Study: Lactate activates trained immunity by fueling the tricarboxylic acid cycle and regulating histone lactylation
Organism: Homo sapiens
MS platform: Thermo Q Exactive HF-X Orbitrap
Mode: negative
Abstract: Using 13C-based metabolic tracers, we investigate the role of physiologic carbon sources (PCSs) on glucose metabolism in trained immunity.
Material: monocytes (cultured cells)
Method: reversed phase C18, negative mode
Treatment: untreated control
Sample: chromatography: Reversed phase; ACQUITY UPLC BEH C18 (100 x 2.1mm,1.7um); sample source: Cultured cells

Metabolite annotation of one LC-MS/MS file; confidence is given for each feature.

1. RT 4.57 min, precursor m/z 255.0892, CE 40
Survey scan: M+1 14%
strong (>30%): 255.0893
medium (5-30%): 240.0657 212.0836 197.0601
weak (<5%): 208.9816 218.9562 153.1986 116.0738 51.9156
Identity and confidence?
Composition C13H11N4O2-; not identified further. Likely class: Pteridines and derivatives. (p = 1.00).
Peak formulas, by exact mass: 197.0601: C11H7N3O-• | 212.0836: C12H10N3O- (HNCO lost) | 240.0657: C12H8N4O2-• | 255.0893: C13H11N4O2- precursor

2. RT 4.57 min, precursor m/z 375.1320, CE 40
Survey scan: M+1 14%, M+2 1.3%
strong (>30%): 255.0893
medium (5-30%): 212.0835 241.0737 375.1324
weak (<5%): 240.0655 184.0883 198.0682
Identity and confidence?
[M-H]- of Riboflavin (C17H20N4O6); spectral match. Cc1cc2nc3c(=O)[nH]c(=O)nc-3n(CC(O)C(O)C(O)CO)c2cc1C. (Organoheterocyclic compounds > Pteridines and derivatives).
Peak formulas, by exact mass: 184.0883: C11H10N3- | 212.0835: C12H10N3O- | 241.0737: C12H9N4O2- | 255.0893: C13H11N4O2- | 375.1324: C17H19N4O6- precursor

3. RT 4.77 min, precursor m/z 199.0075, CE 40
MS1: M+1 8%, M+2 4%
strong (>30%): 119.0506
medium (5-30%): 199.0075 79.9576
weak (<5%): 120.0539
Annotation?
Likely formula C8H8O4S ([M-H]-, ion C8H7O4S-). Likely class: Organic sulfuric acids and derivatives. (p = 1.00).
Peak formulas, by exact mass: 119.0506: C8H7O- (SO3 lost) | 199.0075: C8H7O4S- precursor
Ranked candidates for C8H8O4S [M-H]-: (3-ethenylphenyl)oxidanesulfonic acid, C=Cc1cccc(OS(=O)(=O)O)c1 0.19 | 4-vinylphenol sulfate, C=Cc1ccc(OS(=O)(=O)O)cc1 0.09 | 2-phenylethenyl hydrogen sulfate, O=S(=O)(O)OC=Cc1ccccc1 0.04 | other 0.68

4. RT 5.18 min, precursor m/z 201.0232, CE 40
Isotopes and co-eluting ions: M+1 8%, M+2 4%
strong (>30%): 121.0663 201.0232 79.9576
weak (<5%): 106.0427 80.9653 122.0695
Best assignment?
Best formula C8H10O4S as [M-H]-; not identified further.
Peak formulas, by exact mass: 121.0663: C8H9O- (SO3 lost) | 201.0232: C8H9O4S- precursor

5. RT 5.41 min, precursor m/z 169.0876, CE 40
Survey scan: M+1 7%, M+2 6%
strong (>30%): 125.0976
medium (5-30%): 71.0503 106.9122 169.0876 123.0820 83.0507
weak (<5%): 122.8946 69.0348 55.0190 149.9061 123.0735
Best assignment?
Formula only (level 4): ion C9H13O3-; adduct uncertain.
Peak formulas, by exact mass: 69.0348: C4H5O- | 71.0503: C4H7O- (C5H6O2 lost) | 83.0507: C5H7O- (C4H6O2 lost) | 123.0820: C8H11O- (CH2O2 lost) | 125.0976: C8H13O- (CO2 lost) | 169.0876: C9H13O3- precursor

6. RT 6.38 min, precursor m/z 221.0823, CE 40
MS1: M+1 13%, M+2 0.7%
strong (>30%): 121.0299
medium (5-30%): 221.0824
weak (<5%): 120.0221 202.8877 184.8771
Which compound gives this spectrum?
Likely formula C12H14O4 ([M-H]-, ion C12H13O4-). Likely class: Benzene and substituted derivatives. (p = 1.00).
Peak formulas, by exact mass: 121.0299: C7H5O2- | 221.0824: C12H13O4- precursor

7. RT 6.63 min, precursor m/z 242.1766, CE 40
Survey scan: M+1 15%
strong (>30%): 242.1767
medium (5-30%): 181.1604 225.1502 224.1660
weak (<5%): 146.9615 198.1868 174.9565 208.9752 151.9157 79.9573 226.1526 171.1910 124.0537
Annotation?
Likely formula C13H25NO3 ([M-H]-, ion C13H24NO3-). Likely class: Fatty Acyls. (p = 0.98).
Peak formulas, by exact mass: 181.1604: C12H21O- (CH3NO2 lost) | 198.1868: C12H24NO- (CO2 lost) | 224.1660: C13H22NO2- (H2O lost) | 225.1502: C13H21O3- (NH3 lost) | 242.1767: C13H24NO3- precursor
Ranked candidates for C13H25NO3 [M-H]-: 13-amino-13-oxotridecanoic acid, NC(=O)CCCCCCCCCCCC(=O)O (in silico) 0.17 | other 0.83

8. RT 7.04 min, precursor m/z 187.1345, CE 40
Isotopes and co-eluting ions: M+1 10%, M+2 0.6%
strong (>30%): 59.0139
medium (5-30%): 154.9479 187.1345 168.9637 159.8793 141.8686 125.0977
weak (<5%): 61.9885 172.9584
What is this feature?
Composition C10H19O3-; not identified further. (p = 0.97).
Peak formulas, by exact mass: 59.0139: C2H3O2- | 125.0977: C8H13O- (C2H6O2 lost) | 187.1345: C10H19O3- precursor

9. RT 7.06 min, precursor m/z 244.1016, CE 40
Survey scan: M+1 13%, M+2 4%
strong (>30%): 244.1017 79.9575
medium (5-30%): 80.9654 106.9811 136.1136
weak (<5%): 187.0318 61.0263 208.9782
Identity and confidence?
Tentative composition C11H18NO3S-. (p = 0.64).
Peak formulas, by exact mass: 80.9654: HO3S- | 106.9811: C2H3O3S- | 136.1136: C9H14N- | 244.1017: C11H18NO3S- precursor

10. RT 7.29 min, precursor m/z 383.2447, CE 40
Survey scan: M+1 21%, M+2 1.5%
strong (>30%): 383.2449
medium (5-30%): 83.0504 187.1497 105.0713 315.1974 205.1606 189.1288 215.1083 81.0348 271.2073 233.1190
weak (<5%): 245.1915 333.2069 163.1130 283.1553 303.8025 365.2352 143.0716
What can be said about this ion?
Likely formula C21H36O6 ([M-H]-, ion C21H35O6-). Likely class: Fatty Acyls. (p = 0.98).
Peak formulas, by exact mass: 81.0348: C5H5O- | 83.0504: C5H7O- | 105.0713: C8H9- | 143.0716: C7H11O3- | 163.1130: C11H15O- | 187.1497: C14H19- | 189.1288: C13H17O- | 205.1606: C14H21O- | 245.1915: C17H25O- | 271.2073: C19H27O- | 283.1553: C15H23O5- | 315.1974: C20H27O3- (CH8O3 lost) | 365.2352: C21H33O5- (H2O lost) | 383.2449: C21H35O6- precursor

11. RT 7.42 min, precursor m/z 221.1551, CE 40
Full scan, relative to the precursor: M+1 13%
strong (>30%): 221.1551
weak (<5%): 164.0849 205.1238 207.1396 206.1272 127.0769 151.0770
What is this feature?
Composition C14H21O2-; not identified further. Likely class: Benzene and substituted derivatives. (p = 0.90).
Peak formulas, by exact mass: 127.0769: C7H11O2- (C7H10 lost) | 151.0770: C9H11O2- (C5H10 lost) | 164.0849: C10H12O2-• | 205.1238: C13H17O2- (CH4 lost) | 207.1396: C13H19O2- (CH2 lost) | 221.1551: C14H21O2- precursor

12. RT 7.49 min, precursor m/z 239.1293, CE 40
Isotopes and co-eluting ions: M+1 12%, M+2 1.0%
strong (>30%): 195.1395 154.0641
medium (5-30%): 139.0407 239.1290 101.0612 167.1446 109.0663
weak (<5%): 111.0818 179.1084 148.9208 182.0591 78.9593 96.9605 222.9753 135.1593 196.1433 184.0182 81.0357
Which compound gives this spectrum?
Likely formula C13H20O4 ([M-H]-, ion C13H19O4-). (p = 0.99).
Peak formulas, by exact mass: 101.0612: C5H9O2- | 109.0663: C7H9O- | 111.0818: C7H11O- | 139.0407: C7H7O3- | 154.0641: C8H10O3-• | 167.1446: C11H19O- (C2O3 lost) | 195.1395: C12H19O2- (CO2 lost) | 239.1290: C13H19O4- precursor
Ranked candidates for C13H20O4 [M-H]-: CC(C)CC(=O)C1=C(O)C(CC(C)C)OC1=O 0.07 | CC(C)(C)C(=O)C1(O)OC(=O)C=C1C(C)(C)C (in silico) 0.07 | other 0.86

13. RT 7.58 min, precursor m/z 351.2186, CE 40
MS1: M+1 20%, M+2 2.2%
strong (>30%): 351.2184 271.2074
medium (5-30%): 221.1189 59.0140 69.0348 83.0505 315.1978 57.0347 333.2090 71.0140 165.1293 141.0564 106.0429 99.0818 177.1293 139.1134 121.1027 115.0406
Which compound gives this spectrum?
Likely formula C20H32O5 ([M-H]-, ion C20H31O5-). Likely class: Fatty Acyls. (p = 0.97).
Peak formulas, by exact mass: 57.0347: C3H5O- | 59.0140: C2H3O2- | 69.0348: C4H5O- | 71.0140: C3H3O2- | 83.0505: C5H7O- | 99.0818: C6H11O- | 106.0429: C7H6O-• | 115.0406: C5H7O3- | 121.1027: C9H13- | 139.1134: C9H15O- | 141.0564: C7H9O3- | 165.1293: C11H17O- | 177.1293: C12H17O- | 221.1189: C13H17O3- | 271.2074: C19H27O- (CH4O4 lost) | 315.1978: C20H27O3- (2 H2O lost) | 333.2090: C20H29O4- (H2O lost) | 351.2184: C20H31O5- precursor

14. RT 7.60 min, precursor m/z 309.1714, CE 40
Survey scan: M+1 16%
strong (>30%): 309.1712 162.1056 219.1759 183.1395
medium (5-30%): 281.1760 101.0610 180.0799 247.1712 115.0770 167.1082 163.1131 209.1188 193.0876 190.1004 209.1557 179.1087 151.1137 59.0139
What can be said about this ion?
Composition C17H25O5-; not identified further. (p = 0.97).
Peak formulas, by exact mass: 59.0139: C2H3O2- | 101.0610: C5H9O2- | 115.0770: C6H11O2- | 151.1137: C10H15O- | 162.1056: C11H14O-• | 163.1131: C11H15O- | 167.1082: C10H15O2- | 179.1087: C11H15O2- | 180.0799: C10H12O3-• | 183.1395: C11H19O2- | 190.1004: C12H14O2-• | 193.0876: C11H13O3- | 209.1188: C12H17O3- | 209.1557: C13H21O2- | 219.1759: C15H23O- (C2H2O4 lost) | 247.1712: C16H23O2- (CH2O3 lost) | 281.1760: C16H25O4- (CO lost) | 309.1712: C17H25O5- precursor

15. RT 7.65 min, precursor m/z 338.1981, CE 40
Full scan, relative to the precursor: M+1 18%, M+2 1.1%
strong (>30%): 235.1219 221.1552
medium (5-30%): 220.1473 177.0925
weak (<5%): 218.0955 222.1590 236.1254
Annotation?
Level 4: C18H28NO5-.
Peak formulas, by exact mass: 177.0925: C11H13O2- | 220.1473: C14H20O2-• | 221.1552: C14H21O2- | 235.1219: C13H17NO3-•

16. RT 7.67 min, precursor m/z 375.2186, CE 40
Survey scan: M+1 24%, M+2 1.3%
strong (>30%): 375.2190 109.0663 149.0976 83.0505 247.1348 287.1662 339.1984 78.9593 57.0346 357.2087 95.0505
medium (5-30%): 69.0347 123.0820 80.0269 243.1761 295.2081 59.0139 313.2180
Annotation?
Likely formula C22H32O5 ([M-H]-, ion C22H31O5-). (p = 0.98).
Peak formulas, by exact mass: 57.0346: C3H5O- | 59.0139: C2H3O2- | 69.0347: C4H5O- | 80.0269: C5H4O-• | 83.0505: C5H7O- | 95.0505: C6H7O- | 109.0663: C7H9O- | 123.0820: C8H11O- | 149.0976: C10H13O- | 243.1761: C17H23O- | 247.1348: C15H19O3- | 287.1662: C18H23O3- (C4H8O2 lost) | 295.2081: C21H27O- (CH4O4 lost) | 313.2180: C21H29O2- (CH2O3 lost) | 339.1984: C22H27O3- (2 H2O lost) | 357.2087: C22H29O4- (H2O lost) | 375.2190: C22H31O5- precursor

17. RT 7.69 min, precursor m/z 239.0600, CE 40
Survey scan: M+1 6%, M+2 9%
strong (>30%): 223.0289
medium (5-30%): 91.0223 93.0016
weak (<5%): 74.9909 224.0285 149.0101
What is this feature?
Formula only (level 4): C8H16O6S, [M-H]-.
Peak formulas, by exact mass: 74.9909: C2H3OS- | 91.0223: C3H7OS- | 93.0016: C2H5O2S- | 223.0289: C7H11O6S- (CH4 lost)

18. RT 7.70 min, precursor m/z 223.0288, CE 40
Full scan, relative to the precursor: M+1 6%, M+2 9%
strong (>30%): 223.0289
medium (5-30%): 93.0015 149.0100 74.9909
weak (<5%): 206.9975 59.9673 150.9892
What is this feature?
The ion is best explained as C7H11O6S-. Possibly an in-source product of 17.
Peak formulas, by exact mass: 74.9909: C2H3OS- | 93.0015: C2H5O2S- | 149.0100: C4H5O6- (C3H6S lost) | 206.9975: C6H7O6S- (CH4 lost) | 223.0289: C7H11O6S- precursor

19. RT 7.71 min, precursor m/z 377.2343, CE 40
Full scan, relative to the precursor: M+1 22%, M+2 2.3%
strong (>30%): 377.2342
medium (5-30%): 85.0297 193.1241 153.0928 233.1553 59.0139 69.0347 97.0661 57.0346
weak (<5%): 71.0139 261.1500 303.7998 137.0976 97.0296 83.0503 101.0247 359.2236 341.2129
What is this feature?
Likely formula C22H34O5 ([M-H]-, ion C22H33O5-). (p = 0.96).
Peak formulas, by exact mass: 57.0346: C3H5O- | 59.0139: C2H3O2- | 69.0347: C4H5O- | 71.0139: C3H3O2- | 83.0503: C5H7O- | 85.0297: C4H5O2- | 97.0296: C5H5O2- | 97.0661: C6H9O- | 101.0247: C4H5O3- | 137.0976: C9H13O- | 153.0928: C9H13O2- | 193.1241: C12H17O2- | 233.1553: C15H21O2- | 261.1500: C16H21O3- | 341.2129: C22H29O3- (2 H2O lost) | 359.2236: C22H31O4- (H2O lost) | 377.2342: C22H33O5- precursor

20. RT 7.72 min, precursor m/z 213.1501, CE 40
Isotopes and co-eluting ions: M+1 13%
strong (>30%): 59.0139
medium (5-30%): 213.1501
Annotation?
Composition C12H21O3-; not identified further. (p = 0.96).
Peak formulas, by exact mass: 59.0139: C2H3O2- | 213.1501: C12H21O3- precursor

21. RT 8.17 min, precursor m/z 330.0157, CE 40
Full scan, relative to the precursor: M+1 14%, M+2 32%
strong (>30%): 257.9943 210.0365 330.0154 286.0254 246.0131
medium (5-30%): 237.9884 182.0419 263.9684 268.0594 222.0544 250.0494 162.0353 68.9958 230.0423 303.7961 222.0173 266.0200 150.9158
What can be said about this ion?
Likely formula C14H9ClF3NO3 ([M-H]-, ion C14H8ClF3NO3-). (p = 0.98).
Peak formulas, by exact mass: 68.9958: CF3- | 222.0544: C12H7F3N- | 230.0423: C13H6F2NO- (CH2ClFO2 lost) | 237.9884: C11H3ClF2NO- (C3H5FO2 lost) | 246.0131: C13H6ClFNO- (CH2F2O2 lost) | 250.0494: C13H7F3NO- (CHClO2 lost) | 286.0254: C13H8ClF3NO- (CO2 lost) | 330.0154: C14H8ClF3NO3- precursor
Ranked candidates for C14H9ClF3NO3 [M-H]-: 8-hydroxyefavirenz, O=C1Nc2c(O)cc(Cl)cc2C(C#CC2CC2)(C(F)(F)F)O1 0.18 | O=C1Nc2cc(O)c(Cl)cc2C(C#CC2CC2)(C(F)(F)F)O1 0.16 | other 0.66

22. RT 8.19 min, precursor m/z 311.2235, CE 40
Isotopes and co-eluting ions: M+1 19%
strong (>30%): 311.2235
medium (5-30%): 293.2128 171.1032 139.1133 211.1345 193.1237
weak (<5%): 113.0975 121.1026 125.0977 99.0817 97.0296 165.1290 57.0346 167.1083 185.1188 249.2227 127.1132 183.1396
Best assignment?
Composition C18H31O4-; not identified further. Likely class: Fatty Acyls. (p = 1.00).
Peak formulas, by exact mass: 57.0346: C3H5O- | 97.0296: C5H5O2- | 99.0817: C6H11O- | 113.0975: C7H13O- | 121.1026: C9H13- | 125.0977: C8H13O- | 139.1133: C9H15O- | 165.1290: C11H17O- | 171.1032: C9H15O3- | 193.1237: C12H17O2- | 211.1345: C12H19O3- | 293.2128: C18H29O3- (H2O lost) | 311.2235: C18H31O4- precursor

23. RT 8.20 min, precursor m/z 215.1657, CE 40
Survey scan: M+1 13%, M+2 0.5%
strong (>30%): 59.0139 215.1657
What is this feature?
Likely formula C12H24O3 ([M-H]-, ion C12H23O3-). (p = 0.93).
Peak formulas, by exact mass: 59.0139: C2H3O2- | 215.1657: C12H23O3- precursor
Ranked candidates for C12H24O3 [M-H]-: 3-hydroxylauric acid, CCCCCCCCCC(O)CC(=O)O 0.48 | other 0.52

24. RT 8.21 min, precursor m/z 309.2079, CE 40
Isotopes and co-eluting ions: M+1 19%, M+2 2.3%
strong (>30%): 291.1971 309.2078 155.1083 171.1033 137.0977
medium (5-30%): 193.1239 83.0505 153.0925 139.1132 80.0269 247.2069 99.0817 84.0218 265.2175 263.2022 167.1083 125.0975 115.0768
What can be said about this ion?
Composition C18H29O4-; not identified further. (p = 1.00).
Peak formulas, by exact mass: 83.0505: C5H7O- | 99.0817: C6H11O- | 115.0768: C6H11O2- | 125.0975: C8H13O- | 137.0977: C9H13O- | 139.1132: C9H15O- | 153.0925: C9H13O2- | 155.1083: C9H15O2- | 167.1083: C10H15O2- | 171.1033: C9H15O3- | 193.1239: C12H17O2- | 247.2069: C17H27O- (CH2O3 lost) | 263.2022: C17H27O2- (CH2O2 lost) | 265.2175: C17H29O2- (CO2 lost) | 291.1971: C18H27O3- (H2O lost) | 309.2078: C18H29O4- precursor

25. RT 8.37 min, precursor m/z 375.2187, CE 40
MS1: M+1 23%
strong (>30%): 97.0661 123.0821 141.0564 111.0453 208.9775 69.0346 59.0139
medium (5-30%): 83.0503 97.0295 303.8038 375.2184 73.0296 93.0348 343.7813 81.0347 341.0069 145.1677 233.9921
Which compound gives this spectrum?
Likely formula C22H32O5 ([M-H]-, ion C22H31O5-). (p = 0.80).
Peak formulas, by exact mass: 59.0139: C2H3O2- | 69.0346: C4H5O- | 73.0296: C3H5O2- | 81.0347: C5H5O- | 83.0503: C5H7O- | 93.0348: C6H5O- | 97.0295: C5H5O2- | 97.0661: C6H9O- | 111.0453: C6H7O2- | 123.0821: C8H11O- | 141.0564: C7H9O3- | 375.2184: C22H31O5- precursor

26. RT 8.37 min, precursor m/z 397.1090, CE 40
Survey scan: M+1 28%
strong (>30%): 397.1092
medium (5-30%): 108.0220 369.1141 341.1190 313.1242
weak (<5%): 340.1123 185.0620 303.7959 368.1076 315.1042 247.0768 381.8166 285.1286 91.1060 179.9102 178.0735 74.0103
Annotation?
Likely formula C25H18O5 ([M-H]-, ion C25H17O5-). (p = 0.78).
Peak formulas, by exact mass: 108.0220: C6H4O2-• | 185.0620: C12H9O2- | 247.0768: C17H11O2- | 313.1242: C22H17O2- (C3O3 lost) | 315.1042: C21H15O3- (C4H2O2 lost) | 341.1190: C23H17O3- (C2O2 lost) | 369.1141: C24H17O4- (CO lost) | 397.1092: C25H17O5- precursor
Ranked candidates for C25H18O5 [M-H]-: bis[4-(4-hydroxyphenoxy)phenyl]methanone, O=C(c1ccc(Oc2ccc(O)cc2)cc1)c1ccc(Oc2ccc(O)cc2)cc1 0.25 | other 0.75

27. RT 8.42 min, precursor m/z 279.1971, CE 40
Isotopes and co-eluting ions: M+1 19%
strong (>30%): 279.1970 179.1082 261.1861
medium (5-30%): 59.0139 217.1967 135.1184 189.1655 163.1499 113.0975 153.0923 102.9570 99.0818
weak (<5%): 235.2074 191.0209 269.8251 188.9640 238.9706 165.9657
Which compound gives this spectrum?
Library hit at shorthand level: FA 17:3;O | C17H28O3 | [M-H]-. Belongs to fatty acid.
Peak formulas, by exact mass: 59.0139: C2H3O2- | 113.0975: C7H13O- | 135.1184: C10H15- | 163.1499: C12H19- | 179.1082: C11H15O2- | 189.1655: C14H21- (C3H6O3 lost) | 217.1967: C16H25- (CH2O3 lost) | 235.2074: C16H27O- (CO2 lost) | 261.1861: C17H25O2- (H2O lost) | 279.1970: C17H27O3- precursor

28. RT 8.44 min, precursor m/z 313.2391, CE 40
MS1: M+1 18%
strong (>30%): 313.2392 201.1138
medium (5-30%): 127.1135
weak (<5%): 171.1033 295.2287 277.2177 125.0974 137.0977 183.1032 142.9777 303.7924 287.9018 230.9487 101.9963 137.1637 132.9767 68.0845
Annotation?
FA 18:1;O2, C18H34O4, [M-H]- (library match). (fatty acid).
Peak formulas, by exact mass: 125.0974: C8H13O- | 127.1135: C8H15O- | 171.1033: C9H15O3- | 183.1032: C10H15O3- | 201.1138: C10H17O4- | 277.2177: C18H29O2- (2 H2O lost) | 295.2287: C18H31O3- (H2O lost) | 313.2392: C18H33O4- precursor

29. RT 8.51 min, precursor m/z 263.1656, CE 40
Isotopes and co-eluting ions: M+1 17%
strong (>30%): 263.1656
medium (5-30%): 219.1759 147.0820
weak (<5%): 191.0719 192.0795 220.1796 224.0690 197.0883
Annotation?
Likely formula C16H24O3 ([M-H]-, ion C16H23O3-). Likely class: Benzene and substituted derivatives. (p = 0.99).
Peak formulas, by exact mass: 147.0820: C10H11O- | 191.0719: C11H11O3- (C5H12 lost) | 219.1759: C15H23O- (CO2 lost) | 263.1656: C16H23O3- precursor
Ranked candidates for C16H24O3 [M-H]-: Cc1cc(C(C)(C)CC(C)(C)C)cc(C(=O)O)c1O 0.13 | other 0.87
